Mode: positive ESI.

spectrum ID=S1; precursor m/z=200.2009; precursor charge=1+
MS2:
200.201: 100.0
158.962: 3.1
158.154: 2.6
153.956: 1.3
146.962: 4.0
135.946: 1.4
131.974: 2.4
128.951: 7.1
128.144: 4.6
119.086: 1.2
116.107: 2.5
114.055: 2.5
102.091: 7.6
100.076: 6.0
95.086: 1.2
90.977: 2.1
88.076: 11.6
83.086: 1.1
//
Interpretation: Likely formula C12H25NO ([M+H]+, ion C12H26NO+). Estimated probability 0.94. Elutes at 2.2 min.
Fragment ions: 83.086 = C6H11+ | 88.076 = C4H10NO+ | 95.086 = C7H11+ | 100.076 = C5H10NO+ | 102.091 = C5H12NO+ loss of C7H14 | 116.107 = C6H14NO+ loss of C6H12 | 128.144 = C8H18N+ loss of C4H8O | 158.154 = C9H20NO+ loss of C3H6 | 200.201 = precursor
Ranked candidates for C12H25NO [M+H]+: N,N-Dimethyldecanamide, CCCCCCCCCC(=O)N(C)C, p=0.30 | Dodecanamide, CCCCCCCCCCCC(N)=O, p=0.10 | other, p=0.60

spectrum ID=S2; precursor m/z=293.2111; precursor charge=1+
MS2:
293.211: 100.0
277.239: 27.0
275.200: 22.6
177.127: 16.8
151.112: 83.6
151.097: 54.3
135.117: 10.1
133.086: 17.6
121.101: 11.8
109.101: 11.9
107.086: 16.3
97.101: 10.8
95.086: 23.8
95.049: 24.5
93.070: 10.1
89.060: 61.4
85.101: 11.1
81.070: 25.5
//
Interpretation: Composition C18H29O3+; not identified further. Estimated probability 1.00. Elutes at 2.1 min.
Fragment ions: 81.070 = C6H9+ | 85.101 = C6H13+ | 93.070 = C7H9+ | 95.049 = C6H7O+ | 95.086 = C7H11+ | 97.101 = C7H13+ | 107.086 = C8H11+ | 109.101 = C8H13+ | 121.101 = C9H13+ | 135.117 = C10H15+ | 151.112 = C10H15O+ | 177.127 = C12H17O+ | 275.200 = C18H27O2+ loss of H2O | 293.211 = precursor

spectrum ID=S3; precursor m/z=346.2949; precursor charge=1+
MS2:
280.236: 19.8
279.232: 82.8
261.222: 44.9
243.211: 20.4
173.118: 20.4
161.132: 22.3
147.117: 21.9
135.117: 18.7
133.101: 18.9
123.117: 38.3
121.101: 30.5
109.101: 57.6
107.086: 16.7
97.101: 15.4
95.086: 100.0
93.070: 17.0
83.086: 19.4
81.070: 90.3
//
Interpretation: Likely formula C19H36O4 ([M+NH4]+, ion C19H40NO4+). Estimated probability 0.98. Elutes at 2.2 min.
Fragment ions: 81.070 = C6H9+ | 83.086 = C6H11+ | 93.070 = C7H9+ | 95.086 = C7H11+ | 97.101 = C7H13+ | 107.086 = C8H11+ | 109.101 = C8H13+ | 121.101 = C9H13+ | 123.117 = C9H15+ | 133.101 = C10H13+ | 135.117 = C10H15+ | 147.117 = C11H15+ | 161.132 = C12H17+ | 173.118 = C9H17O3+ | 243.211 = C18H27+ | 261.222 = C18H29O+ loss of CH11NO3 | 279.232 = C18H31O2+ loss of CH9NO2

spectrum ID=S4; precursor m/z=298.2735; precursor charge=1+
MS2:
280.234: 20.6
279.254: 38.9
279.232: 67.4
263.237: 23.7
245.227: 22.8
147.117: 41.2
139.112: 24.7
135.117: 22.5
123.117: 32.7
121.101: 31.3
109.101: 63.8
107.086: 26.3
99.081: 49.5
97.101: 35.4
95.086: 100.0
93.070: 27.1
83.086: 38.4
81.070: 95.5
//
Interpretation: Composition C18H36NO2+; not identified further. Estimated probability 1.00. Elutes at 2.4 min.
Fragment ions: 81.070 = C6H9+ | 83.086 = C6H11+ | 93.070 = C7H9+ | 95.086 = C7H11+ | 97.101 = C7H13+ | 99.081 = C6H11O+ | 107.086 = C8H11+ | 109.101 = C8H13+ | 121.101 = C9H13+ | 123.117 = C9H15+ | 135.117 = C10H15+ | 139.112 = C9H15O+ | 147.117 = C11H15+ | 245.227 = C18H29+ loss of 2 H2O + NH3 | 263.237 = C18H31O+ loss of H2O + NH3

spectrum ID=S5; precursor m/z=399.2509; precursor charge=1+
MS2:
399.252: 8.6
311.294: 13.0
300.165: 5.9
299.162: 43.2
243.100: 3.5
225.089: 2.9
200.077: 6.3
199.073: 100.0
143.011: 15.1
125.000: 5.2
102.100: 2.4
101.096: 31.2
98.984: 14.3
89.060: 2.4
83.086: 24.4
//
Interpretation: C18H39O7P, seen as [M+H]+. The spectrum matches Tri(butoxyethyl)phosphate, CCCCOCCOP(=O)(OCCOCCCC)OCCOCCCC (MSI level 2). Class: Organic phosphoric acids and derivatives. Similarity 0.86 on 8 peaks. Elutes at 2.3 min.
Fragment ions: 83.086 = C6H11+ | 98.984 = H4O4P+ | 101.096 = C6H13O+ (piece *CCOCCCC) | 125.000 = C2H6O4P+ | 143.011 = C2H8O5P+ | 199.073 = C6H16O5P+ | 225.089 = C8H18O5P+ | 243.100 = C8H20O6P+ | 299.162 = C12H28O6P+ (piece *OP(=O)(OCCOCCCC)OCCOCCCC) | 399.252 = precursor

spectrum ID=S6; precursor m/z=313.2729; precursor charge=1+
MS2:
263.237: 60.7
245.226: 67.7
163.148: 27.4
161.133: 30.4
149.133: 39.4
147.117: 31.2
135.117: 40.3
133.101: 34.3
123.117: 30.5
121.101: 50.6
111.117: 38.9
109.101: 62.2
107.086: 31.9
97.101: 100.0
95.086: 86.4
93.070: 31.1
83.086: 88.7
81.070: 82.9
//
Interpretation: Composition C19H37O3+; not identified further. Class: Fatty Acyls. Possibly formed in the source. Estimated probability 0.99. Elutes at 2.6 min.
Fragment ions: 81.070 = C6H9+ | 83.086 = C6H11+ | 93.070 = C7H9+ | 95.086 = C7H11+ | 97.101 = C7H13+ | 107.086 = C8H11+ | 109.101 = C8H13+ | 111.117 = C8H15+ | 121.101 = C9H13+ | 123.117 = C9H15+ | 133.101 = C10H13+ | 135.117 = C10H15+ | 147.117 = C11H15+ | 149.133 = C11H17+ | 161.133 = C12H17+ | 163.148 = C12H19+ | 245.226 = C18H29+ loss of CH8O3 | 263.237 = C18H31O+ loss of CH6O2

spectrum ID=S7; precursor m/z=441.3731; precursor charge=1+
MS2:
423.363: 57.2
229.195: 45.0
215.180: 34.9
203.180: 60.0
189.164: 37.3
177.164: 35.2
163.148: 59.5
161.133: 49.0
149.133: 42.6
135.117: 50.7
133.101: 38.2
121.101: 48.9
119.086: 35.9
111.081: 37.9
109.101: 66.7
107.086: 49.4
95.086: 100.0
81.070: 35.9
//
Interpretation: Composition C30H49O2+; not identified further. Class: Prenol lipids. Estimated probability 1.00. Elutes at 2.5 min.
Fragment ions: 81.070 = C6H9+ | 95.086 = C7H11+ | 107.086 = C8H11+ | 109.101 = C8H13+ | 111.081 = C7H11O+ | 119.086 = C9H11+ | 121.101 = C9H13+ | 133.101 = C10H13+ | 135.117 = C10H15+ | 149.133 = C11H17+ | 161.133 = C12H17+ | 163.148 = C12H19+ | 177.164 = C13H21+ | 189.164 = C14H21+ | 203.180 = C15H23+ | 215.180 = C16H23+ | 229.195 = C17H25+ | 423.363 = C30H47O+ loss of H2O

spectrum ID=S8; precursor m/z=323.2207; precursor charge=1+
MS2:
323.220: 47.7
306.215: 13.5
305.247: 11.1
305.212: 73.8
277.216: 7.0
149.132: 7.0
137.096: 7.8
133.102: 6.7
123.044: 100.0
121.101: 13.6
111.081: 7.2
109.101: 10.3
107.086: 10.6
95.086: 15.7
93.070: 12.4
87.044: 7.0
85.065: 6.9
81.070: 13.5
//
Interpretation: Composition C19H31O4+; not identified further. Estimated probability 0.99. Elutes at 2.0 min.
Fragment ions: 81.070 = C6H9+ | 85.065 = C5H9O+ | 87.044 = C4H7O2+ | 93.070 = C7H9+ | 95.086 = C7H11+ | 107.086 = C8H11+ | 109.101 = C8H13+ | 111.081 = C7H11O+ | 121.101 = C9H13+ | 123.044 = C7H7O2+ | 133.102 = C10H13+ | 137.096 = C9H13O+ | 149.132 = C11H17+ | 277.216 = C18H29O2+ loss of CH2O2 | 305.212 = C19H29O3+ loss of H2O | 323.220 = precursor

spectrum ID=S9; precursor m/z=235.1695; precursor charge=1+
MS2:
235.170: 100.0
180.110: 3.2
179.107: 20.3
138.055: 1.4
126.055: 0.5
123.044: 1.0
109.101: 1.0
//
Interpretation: C15H22O2, seen as [M+H]+; assigned to 3,5-Ditert-butyl-4-hydroxybenzaldehyde, CC(C)(C)c1cc(C=O)cc(C(C)(C)C)c1O. Estimated probability 0.91. Elutes at 2.3 min.
Fragment ions: 109.101 = C8H13+ | 123.044 = C7H7O2+ | 179.107 = C11H15O2+ (piece *c1cc(C=O)cc(C(C)(C)C)c1O) | 235.170 = precursor
Ranked candidates for C15H22O2 [M+H]+: 3,5-Ditert-butyl-4-hydroxybenzaldehyde, CC(C)(C)c1cc(C=O)cc(C(C)(C)C)c1O, p=0.91 | 3,5-Di-tert-butylsalicylaldehyde, CC(C)(C)c1cc(C=O)c(O)c(C(C)(C)C)c1, p=0.05 | other, p=0.04

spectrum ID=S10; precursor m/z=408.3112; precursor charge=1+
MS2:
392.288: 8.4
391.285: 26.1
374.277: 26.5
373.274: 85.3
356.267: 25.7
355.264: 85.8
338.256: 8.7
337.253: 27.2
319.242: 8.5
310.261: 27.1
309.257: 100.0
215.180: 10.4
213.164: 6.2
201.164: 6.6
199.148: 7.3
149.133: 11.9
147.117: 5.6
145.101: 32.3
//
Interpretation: [M+NH4]+ of C24H38O4. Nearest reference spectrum 12-Ketolithocholic acid, CC(CCC(=O)O)C1CCC2C3CCC4CC(O)CCC4(C)C3CC(=O)C12C; the fit is partial, so an isomer is as likely. Elutes at 2.0 min.
Fragment ions: 145.101 = C11H13+ | 147.117 = C11H15+ | 149.133 = C11H17+ | 199.148 = C15H19+ | 201.164 = C15H21+ | 213.164 = C16H21+ | 215.180 = C16H23+ | 309.257 = C23H33+ loss of CH9NO4 | 337.253 = C24H33O+ loss of H9NO3 | 355.264 = C24H35O2+ loss of 2 H2O + NH3 | 373.274 = C24H37O3+ loss of H2O + NH3 | 391.285 = C24H39O4+ loss of NH3

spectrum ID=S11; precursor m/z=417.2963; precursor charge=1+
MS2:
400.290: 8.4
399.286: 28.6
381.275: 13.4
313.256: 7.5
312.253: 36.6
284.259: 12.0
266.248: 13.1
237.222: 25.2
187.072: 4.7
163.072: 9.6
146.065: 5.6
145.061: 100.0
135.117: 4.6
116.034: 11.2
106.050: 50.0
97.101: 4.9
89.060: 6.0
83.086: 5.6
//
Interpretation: Likely formula C21H40N2O6 ([M+H]+, ion C21H41N2O6+). Class: Carboxylic acids and derivatives. Estimated probability 0.99. Elutes at 2.1 min.
Fragment ions: 83.086 = C6H11+ | 97.101 = C7H13+ | 106.050 = C3H8NO3+ | 116.034 = C4H6NO3+ | 135.117 = C10H15+ | 145.061 = C5H9N2O3+ | 163.072 = C5H11N2O4+ | 187.072 = C7H11N2O4+ | 237.222 = C16H29O+ | 266.248 = C17H32NO+ | 284.259 = C17H34NO2+ | 312.253 = C18H34NO3+ | 381.275 = C21H37N2O4+ loss of 2 H2O | 399.286 = C21H39N2O5+ loss of H2O
Ranked candidates for C21H40N2O6 [M+H]+: CCCCCCCCCCCCCC(O)CC(=O)NCC(=O)NC(CO)C(=O)O (in silico), p=0.15 | CC(C)CCCCCCCCCCC(O)CC(=O)NCC(=O)NC(CO)C(=O)O (in silico), p=0.06 | other, p=0.79

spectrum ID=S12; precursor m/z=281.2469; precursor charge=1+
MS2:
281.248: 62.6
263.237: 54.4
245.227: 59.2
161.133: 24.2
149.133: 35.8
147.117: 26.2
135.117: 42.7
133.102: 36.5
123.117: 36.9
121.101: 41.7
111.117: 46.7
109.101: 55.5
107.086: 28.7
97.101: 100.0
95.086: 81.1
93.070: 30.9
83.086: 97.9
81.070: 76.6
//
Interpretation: Composition C18H33O2+; not identified further. Class: Fatty Acyls. Estimated probability 1.00. Elutes at 2.6 min.
Fragment ions: 81.070 = C6H9+ | 83.086 = C6H11+ | 93.070 = C7H9+ | 95.086 = C7H11+ | 97.101 = C7H13+ | 107.086 = C8H11+ | 109.101 = C8H13+ | 111.117 = C8H15+ | 121.101 = C9H13+ | 123.117 = C9H15+ | 133.102 = C10H13+ | 135.117 = C10H15+ | 147.117 = C11H15+ | 149.133 = C11H17+ | 245.227 = C18H29+ loss of 2 H2O | 263.237 = C18H31O+ loss of H2O | 281.248 = precursor

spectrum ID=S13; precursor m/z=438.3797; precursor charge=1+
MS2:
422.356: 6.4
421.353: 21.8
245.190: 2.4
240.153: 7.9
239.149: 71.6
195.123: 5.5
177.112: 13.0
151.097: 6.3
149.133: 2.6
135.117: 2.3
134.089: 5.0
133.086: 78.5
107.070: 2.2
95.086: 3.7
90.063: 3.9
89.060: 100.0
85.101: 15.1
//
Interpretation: Likely formula C23H48O6 ([M+NH4]+, ion C23H52NO6+). Class: Organooxygen compounds. Estimated probability 0.99. Elutes at 2.6 min.
Fragment ions: 85.101 = C6H13+ | 151.097 = C6H15O4+ | 195.123 = C8H19O5+ | 239.149 = C10H23O6+ | 421.353 = C23H49O6+ loss of NH3
Ranked candidates for C23H48O6 [M+NH4]+: 2-[2-[2-[2-(2-tridecoxyethoxy)ethoxy]ethoxy]ethoxy]ethanol, CCCCCCCCCCCCCOCCOCCOCCOCCOCCO, p=0.30 | other, p=0.70

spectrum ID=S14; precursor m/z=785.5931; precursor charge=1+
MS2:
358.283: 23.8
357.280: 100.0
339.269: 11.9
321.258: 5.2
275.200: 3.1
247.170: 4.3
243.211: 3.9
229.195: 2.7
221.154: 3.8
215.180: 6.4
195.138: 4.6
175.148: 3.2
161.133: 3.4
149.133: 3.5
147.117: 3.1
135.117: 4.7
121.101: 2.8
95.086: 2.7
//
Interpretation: Composition C48H81O8+; not identified further. Estimated probability 1.00. Elutes at 2.1 min.
Fragment ions: 135.117 = C10H15+ | 195.138 = C12H19O2+ | 215.180 = C16H23+ | 247.170 = C16H23O2+ | 321.258 = C24H33+ | 339.269 = C24H35O+ | 357.280 = C24H37O2+
Ranked candidates for C24H40O4 [2M+H]+: Deoxycholic acid, CC(CCC(=O)O)C1CCC2C3CCC4CC(O)CCC4(C)C3CC(O)C12C, p=0.30 | ChenoDeoxyCholic acid, CC(CCC(=O)O)C1CCC2C3C(O)CC4CC(O)CCC4(C)C3CCC12C, p=0.13 | Hyodeoxycholic acid, CC(CCC(=O)O)C1CCC2C3CC(O)C4CC(O)CCC4(C)C3CCC12C, p=0.05 | CC(CCC(=O)O)C1CCC2C3CCC4CC(O)CCC4(C)C3C(O)CC12C, p=0.04 | 1beta,3alpha-Dihydroxy-5beta-cholan-24-oic Acid, CC(CCC(=O)O)C1CCC2C3CCC4CC(O)CC(O)C4(C)C3CCC12C, p=0.03 | other, p=0.45

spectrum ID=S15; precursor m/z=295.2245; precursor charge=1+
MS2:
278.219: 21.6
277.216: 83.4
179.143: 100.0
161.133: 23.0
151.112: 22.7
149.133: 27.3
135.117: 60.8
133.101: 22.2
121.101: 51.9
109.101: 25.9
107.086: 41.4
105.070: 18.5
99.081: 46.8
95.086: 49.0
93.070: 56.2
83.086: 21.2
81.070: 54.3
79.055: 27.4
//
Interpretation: Lipid FA 18:3;O (C18H30O3, [M+H]+), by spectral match. Compound class: fatty acid. Elutes at 2.3 min.
Fragment ions: 79.055 = C6H7+ | 81.070 = C6H9+ | 83.086 = C6H11+ | 93.070 = C7H9+ | 95.086 = C7H11+ | 99.081 = C6H11O+ | 105.070 = C8H9+ | 107.086 = C8H11+ | 109.101 = C8H13+ | 121.101 = C9H13+ | 133.101 = C10H13+ | 135.117 = C10H15+ | 149.133 = C11H17+ | 151.112 = C10H15O+ | 161.133 = C12H17+ | 179.143 = C12H19O+ | 277.216 = C18H29O2+ loss of H2O

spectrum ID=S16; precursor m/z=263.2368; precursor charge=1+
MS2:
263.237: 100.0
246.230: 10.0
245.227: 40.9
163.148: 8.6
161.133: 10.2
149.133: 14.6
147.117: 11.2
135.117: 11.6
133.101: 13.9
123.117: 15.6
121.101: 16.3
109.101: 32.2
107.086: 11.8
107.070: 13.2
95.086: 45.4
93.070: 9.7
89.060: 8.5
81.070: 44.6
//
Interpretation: Composition C18H31O+; not identified further. Estimated probability 1.00. Elutes at 2.3 min.
Fragment ions: 81.070 = C6H9+ | 93.070 = C7H9+ | 95.086 = C7H11+ | 107.086 = C8H11+ | 109.101 = C8H13+ | 121.101 = C9H13+ | 123.117 = C9H15+ | 133.101 = C10H13+ | 135.117 = C10H15+ | 147.117 = C11H15+ | 149.133 = C11H17+ | 161.133 = C12H17+ | 163.148 = C12H19+ | 245.227 = C18H29+ loss of H2O | 263.237 = precursor

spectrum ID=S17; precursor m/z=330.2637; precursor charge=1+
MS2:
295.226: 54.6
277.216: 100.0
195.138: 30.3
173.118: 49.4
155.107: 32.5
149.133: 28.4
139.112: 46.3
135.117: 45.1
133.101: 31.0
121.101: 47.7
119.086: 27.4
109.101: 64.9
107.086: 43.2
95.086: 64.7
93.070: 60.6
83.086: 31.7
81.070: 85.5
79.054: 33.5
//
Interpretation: Likely formula C18H32O4 ([M+NH4]+, ion C18H36NO4+). Estimated probability 0.97. Elutes at 2.0 min.
Fragment ions: 79.054 = C6H7+ | 81.070 = C6H9+ | 83.086 = C6H11+ | 93.070 = C7H9+ | 95.086 = C7H11+ | 107.086 = C8H11+ | 109.101 = C8H13+ | 119.086 = C9H11+ | 121.101 = C9H13+ | 133.101 = C10H13+ | 135.117 = C10H15+ | 139.112 = C9H15O+ | 149.133 = C11H17+ | 155.107 = C9H15O2+ | 173.118 = C9H17O3+ | 277.216 = C18H29O2+ loss of 2 H2O + NH3 | 295.226 = C18H31O3+ loss of H2O + NH3

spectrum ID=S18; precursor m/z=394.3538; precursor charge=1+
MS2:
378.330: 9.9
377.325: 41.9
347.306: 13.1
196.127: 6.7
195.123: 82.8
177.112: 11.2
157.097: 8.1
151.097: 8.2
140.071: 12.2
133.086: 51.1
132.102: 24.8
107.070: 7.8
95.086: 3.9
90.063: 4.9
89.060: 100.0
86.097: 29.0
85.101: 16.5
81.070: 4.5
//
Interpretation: Composition C21H48NO5+; not identified further. Class: Organooxygen compounds. Estimated probability 0.99. Elutes at 2.6 min.
Fragment ions: 81.070 = C6H9+ | 85.101 = C6H13+ | 107.070 = C4H11O3+ | 151.097 = C6H15O4+ | 195.123 = C8H19O5+ | 377.325 = C21H45O5+ loss of NH3

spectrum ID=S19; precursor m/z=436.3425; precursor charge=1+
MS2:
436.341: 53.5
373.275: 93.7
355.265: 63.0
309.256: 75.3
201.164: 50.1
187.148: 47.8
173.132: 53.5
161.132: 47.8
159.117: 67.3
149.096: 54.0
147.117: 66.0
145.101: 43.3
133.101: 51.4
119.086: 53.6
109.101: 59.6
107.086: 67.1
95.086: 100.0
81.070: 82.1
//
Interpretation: Composition C26H46NO4+; not identified further. Class: Steroids and steroid derivatives. Estimated probability 0.99. Elutes at 2.0 min.
Fragment ions: 81.070 = C6H9+ | 95.086 = C7H11+ | 107.086 = C8H11+ | 109.101 = C8H13+ | 119.086 = C9H11+ | 133.101 = C10H13+ | 145.101 = C11H13+ | 147.117 = C11H15+ | 149.096 = C10H13O+ | 159.117 = C12H15+ | 161.132 = C12H17+ | 173.132 = C13H17+ | 187.148 = C14H19+ | 201.164 = C15H21+ | 355.265 = C24H35O2+ loss of C2H11NO2 | 373.275 = C24H37O3+ loss of C2H9NO | 436.341 = precursor

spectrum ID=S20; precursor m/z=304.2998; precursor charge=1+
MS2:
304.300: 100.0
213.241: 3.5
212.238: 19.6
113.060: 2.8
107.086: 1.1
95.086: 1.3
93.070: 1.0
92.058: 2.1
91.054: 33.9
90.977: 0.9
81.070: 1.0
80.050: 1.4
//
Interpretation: Benzododecinium, CCCCCCCCCCCC[N+](C)(C)Cc1ccccc1 or a close isomer (C21H38N, [M]+). Class: Benzene and substituted derivatives. Estimated probability 0.95. Elutes at 2.3 min.
Fragment ions: 80.050 = C5H6N+ | 91.054 = C7H7+ | 212.238 = C14H30N+ loss of C7H8 | 304.300 = precursor
Ranked candidates for C21H38N [M]+: Benzododecinium, CCCCCCCCCCCC[N+](C)(C)Cc1ccccc1, p=0.95 | other, p=0.05

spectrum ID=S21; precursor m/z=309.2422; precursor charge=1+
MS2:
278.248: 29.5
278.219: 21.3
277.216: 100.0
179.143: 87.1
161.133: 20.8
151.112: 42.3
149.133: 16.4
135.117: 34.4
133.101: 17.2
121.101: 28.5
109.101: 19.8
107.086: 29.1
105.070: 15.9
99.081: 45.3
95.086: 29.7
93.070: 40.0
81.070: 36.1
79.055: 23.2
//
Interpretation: Composition C19H33O3+; not identified further. Class: Fatty Acyls. Estimated probability 1.00. Elutes at 2.5 min.
Fragment ions: 79.055 = C6H7+ | 81.070 = C6H9+ | 93.070 = C7H9+ | 95.086 = C7H11+ | 99.081 = C6H11O+ | 105.070 = C8H9+ | 107.086 = C8H11+ | 109.101 = C8H13+ | 121.101 = C9H13+ | 133.101 = C10H13+ | 135.117 = C10H15+ | 149.133 = C11H17+ | 151.112 = C10H15O+ | 161.133 = C12H17+ | 179.143 = C12H19O+ | 277.216 = C18H29O2+ loss of CH4O

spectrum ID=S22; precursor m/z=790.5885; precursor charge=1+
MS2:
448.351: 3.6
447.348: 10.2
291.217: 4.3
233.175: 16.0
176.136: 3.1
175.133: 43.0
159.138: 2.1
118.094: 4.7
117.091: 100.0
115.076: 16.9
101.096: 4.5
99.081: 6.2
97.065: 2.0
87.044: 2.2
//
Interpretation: Likely formula C39H80O14 ([M+NH4]+, ion C39H84NO14+). Class: Organooxygen compounds. Estimated probability 0.95. Elutes at 2.2 min.
Fragment ions: 99.081 = C6H11O+ | 101.096 = C6H13O+ | 115.076 = C6H11O2+ | 117.091 = C6H13O2+ | 175.133 = C9H19O3+ | 233.175 = C12H25O4+ | 291.217 = C15H31O5+
Ranked candidates for C39H80O14 [M+NH4]+: CC(O)COC(C)COC(C)COC(C)COC(C)COC(C)COC(C)COC(C)COC(C)COC(C)COC(C)COC(C)COC(C)CO, p=0.62 | other, p=0.38

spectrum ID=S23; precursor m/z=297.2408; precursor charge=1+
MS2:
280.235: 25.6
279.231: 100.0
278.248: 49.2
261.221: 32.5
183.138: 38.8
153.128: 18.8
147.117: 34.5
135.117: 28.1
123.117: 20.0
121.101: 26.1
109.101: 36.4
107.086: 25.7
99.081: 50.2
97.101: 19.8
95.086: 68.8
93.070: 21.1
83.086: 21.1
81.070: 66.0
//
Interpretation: Composition C18H33O3+; not identified further. Estimated probability 1.00. Elutes at 2.4 min.
Fragment ions: 81.070 = C6H9+ | 83.086 = C6H11+ | 93.070 = C7H9+ | 95.086 = C7H11+ | 97.101 = C7H13+ | 99.081 = C6H11O+ | 107.086 = C8H11+ | 109.101 = C8H13+ | 121.101 = C9H13+ | 123.117 = C9H15+ | 135.117 = C10H15+ | 147.117 = C11H15+ | 153.128 = C10H17O+ | 183.138 = C11H19O2+ | 261.221 = C18H29O+ loss of 2 H2O | 279.231 = C18H31O2+ loss of H2O

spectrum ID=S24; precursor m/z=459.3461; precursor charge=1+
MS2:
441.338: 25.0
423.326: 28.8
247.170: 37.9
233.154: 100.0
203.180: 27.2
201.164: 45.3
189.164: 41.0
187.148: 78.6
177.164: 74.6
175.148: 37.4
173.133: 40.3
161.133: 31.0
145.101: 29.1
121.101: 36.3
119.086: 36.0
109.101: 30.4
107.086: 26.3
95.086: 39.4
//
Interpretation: Likely formula C29H46O4 ([M+H]+, ion C29H47O4+). Class: Prenol lipids. Estimated probability 0.98. Elutes at 2.1 min.
Fragment ions: 95.086 = C7H11+ | 107.086 = C8H11+ | 109.101 = C8H13+ | 119.086 = C9H11+ | 121.101 = C9H13+ | 145.101 = C11H13+ | 161.133 = C12H17+ | 173.133 = C13H17+ | 175.148 = C13H19+ | 177.164 = C13H21+ | 187.148 = C14H19+ | 189.164 = C14H21+ | 201.164 = C15H21+ | 203.180 = C15H23+ | 233.154 = C15H21O2+ | 247.170 = C16H23O2+ | 423.326 = C29H43O2+ loss of 2 H2O | 441.338 = C29H45O3+ loss of H2O

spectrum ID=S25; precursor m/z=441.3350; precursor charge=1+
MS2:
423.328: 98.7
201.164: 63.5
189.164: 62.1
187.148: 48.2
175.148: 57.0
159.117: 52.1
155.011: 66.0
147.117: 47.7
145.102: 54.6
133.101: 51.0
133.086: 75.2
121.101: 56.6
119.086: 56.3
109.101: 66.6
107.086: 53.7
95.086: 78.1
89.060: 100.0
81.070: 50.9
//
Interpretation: Composition C29H45O3+; not identified further. Estimated probability 0.97. Elutes at 2.2 min.
Fragment ions: 81.070 = C6H9+ | 95.086 = C7H11+ | 107.086 = C8H11+ | 109.101 = C8H13+ | 119.086 = C9H11+ | 121.101 = C9H13+ | 133.101 = C10H13+ | 145.102 = C11H13+ | 147.117 = C11H15+ | 159.117 = C12H15+ | 175.148 = C13H19+ | 187.148 = C14H19+ | 189.164 = C14H21+ | 201.164 = C15H21+ | 423.328 = C29H43O2+ loss of H2O

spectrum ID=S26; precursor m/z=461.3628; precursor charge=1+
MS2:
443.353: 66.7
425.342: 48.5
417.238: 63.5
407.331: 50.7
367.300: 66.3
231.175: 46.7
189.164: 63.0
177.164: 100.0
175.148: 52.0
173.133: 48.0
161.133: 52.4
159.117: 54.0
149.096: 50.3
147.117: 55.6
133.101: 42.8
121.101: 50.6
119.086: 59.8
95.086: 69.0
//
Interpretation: Composition C29H49O4+; not identified further. Estimated probability 1.00. Elutes at 2.2 min.
Fragment ions: 95.086 = C7H11+ | 119.086 = C9H11+ | 121.101 = C9H13+ | 133.101 = C10H13+ | 147.117 = C11H15+ | 149.096 = C10H13O+ | 159.117 = C12H15+ | 161.133 = C12H17+ | 173.133 = C13H17+ | 175.148 = C13H19+ | 177.164 = C13H21+ | 189.164 = C14H21+ | 231.175 = C16H23O+ | 367.300 = C26H39O+ loss of C3H10O3 | 407.331 = C29H43O+ loss of 3 H2O | 425.342 = C29H45O2+ loss of 2 H2O | 443.353 = C29H47O3+ loss of H2O

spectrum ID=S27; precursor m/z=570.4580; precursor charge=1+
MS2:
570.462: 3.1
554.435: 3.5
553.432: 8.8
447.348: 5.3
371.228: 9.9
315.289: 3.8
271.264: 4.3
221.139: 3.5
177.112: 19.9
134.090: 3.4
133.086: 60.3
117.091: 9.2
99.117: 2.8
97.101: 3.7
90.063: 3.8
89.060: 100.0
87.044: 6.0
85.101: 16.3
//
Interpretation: Level 3: related to the [M+NH4]+ ion of Polidocanol, CCCCCCCCCCCCOCCOCCOCCOCCOCCOCCOCCOCCOCCO, with -CH2O (-30.0106 Da). (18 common, 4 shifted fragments) So [M+NH4]+ of C29H60O9. The link is tentative. Elutes at 2.6 min.
Fragment ions: 85.101 = C6H13+ | 87.044 = C4H7O2+ | 89.060 = C4H9O2+ | 97.101 = C7H13+ | 99.117 = C7H15+ | 117.091 = C6H13O2+ | 133.086 = C6H13O3+ | 177.112 = C8H17O4+ | 221.139 = C10H21O5+ | 271.264 = C17H35O2+ | 371.228 = C16H35O9+ | 553.432 = C29H61O9+ loss of NH3 | 570.462 = precursor

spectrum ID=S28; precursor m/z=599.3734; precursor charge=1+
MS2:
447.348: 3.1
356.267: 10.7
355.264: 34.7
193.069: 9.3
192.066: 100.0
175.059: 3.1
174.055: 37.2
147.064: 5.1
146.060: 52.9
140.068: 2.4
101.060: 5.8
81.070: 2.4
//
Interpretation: Likely formula C34H47NO7 ([M+NH4]+, ion C34H51N2O7+). Estimated probability 0.97. Elutes at 2.1 min.
Fragment ions: 101.060 = C5H9O2+ | 146.060 = C9H8NO+ | 174.055 = C10H8NO2+ | 192.066 = C10H10NO3+ | 355.264 = C24H35O2+
Ranked candidates for C34H47NO7 [M+NH4]+: CC(CCC(=O)O)C1CCC2C3C(O)CC4CC(OC(=O)CC5C(=O)Nc6ccccc65)CCC4(C)C3CC(O)C12C (in silico), p=0.15 | other, p=0.85

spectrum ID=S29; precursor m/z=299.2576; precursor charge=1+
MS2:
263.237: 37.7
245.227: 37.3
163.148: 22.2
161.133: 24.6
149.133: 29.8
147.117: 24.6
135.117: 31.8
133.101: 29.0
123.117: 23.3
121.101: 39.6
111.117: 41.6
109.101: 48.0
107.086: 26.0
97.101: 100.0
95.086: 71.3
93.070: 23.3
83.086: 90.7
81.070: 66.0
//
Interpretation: Composition C18H35O3+; not identified further. Estimated probability 1.00. Elutes at 2.3 min.
Fragment ions: 81.070 = C6H9+ | 83.086 = C6H11+ | 93.070 = C7H9+ | 95.086 = C7H11+ | 97.101 = C7H13+ | 107.086 = C8H11+ | 109.101 = C8H13+ | 111.117 = C8H15+ | 121.101 = C9H13+ | 123.117 = C9H15+ | 133.101 = C10H13+ | 135.117 = C10H15+ | 147.117 = C11H15+ | 149.133 = C11H17+ | 161.133 = C12H17+ | 163.148 = C12H19+ | 245.227 = C18H29+ loss of 3 H2O | 263.237 = C18H31O+ loss of 2 H2O

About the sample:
Acquired on: Q Exactive
Study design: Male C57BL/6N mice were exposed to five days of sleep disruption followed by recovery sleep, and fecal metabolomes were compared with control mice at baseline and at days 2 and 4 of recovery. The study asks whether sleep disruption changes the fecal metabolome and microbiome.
Method: C18 UHPLC, Q Exactive, positive mode
Run type: blank
Dataset: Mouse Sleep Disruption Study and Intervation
Tags: Sleep Disruption
